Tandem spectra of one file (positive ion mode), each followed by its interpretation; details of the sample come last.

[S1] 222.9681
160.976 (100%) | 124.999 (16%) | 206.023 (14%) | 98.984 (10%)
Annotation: Composition C4H10Cl2O4P+; not identified further. Possibly formed in the source. (p = 0.98). Eluted at 20.2 min.

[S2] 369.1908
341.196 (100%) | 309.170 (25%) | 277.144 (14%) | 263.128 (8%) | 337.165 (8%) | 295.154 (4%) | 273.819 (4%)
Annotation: Best ion formula, uncertain: C19H29O7+. (p = 0.81). Eluted at 20.4 min.
Peak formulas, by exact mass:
263.128 C15H19O4+
277.144 C16H21O4+ loss of C3H8O3
295.154 C16H23O5+ loss of C3H6O2
309.170 C17H25O5+ loss of C2H4O2
337.165 C18H25O6+ loss of CH4O
341.196 C18H29O6+ loss of CO

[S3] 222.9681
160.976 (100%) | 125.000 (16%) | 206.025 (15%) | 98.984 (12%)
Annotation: Composition C4H10Cl2O4P+; not identified further. Possibly formed in the source. (p = 0.98). Eluted at 19.8 min.

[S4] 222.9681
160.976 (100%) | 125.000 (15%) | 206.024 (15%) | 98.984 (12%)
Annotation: Composition C4H10Cl2O4P+; not identified further. Possibly formed in the source. (p = 0.98). Eluted at 20.3 min.

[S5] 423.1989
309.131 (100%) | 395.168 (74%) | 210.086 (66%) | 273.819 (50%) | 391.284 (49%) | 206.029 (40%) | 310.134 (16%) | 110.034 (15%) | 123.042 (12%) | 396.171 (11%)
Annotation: No confident match or formula. Eluted at 20.5 min.

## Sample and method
Instrument: LTQ Orbitrap
Study design: Comparative untargeted metabolomics of ethyl acetate extracts from seven seaweeds and many microalgal strains from a culture collection, to explore chemical diversity across algal groups. A second analysis compares strains within genera, including four Dunaliella tertiolecta strains from different environments.
Run type: blank
Project: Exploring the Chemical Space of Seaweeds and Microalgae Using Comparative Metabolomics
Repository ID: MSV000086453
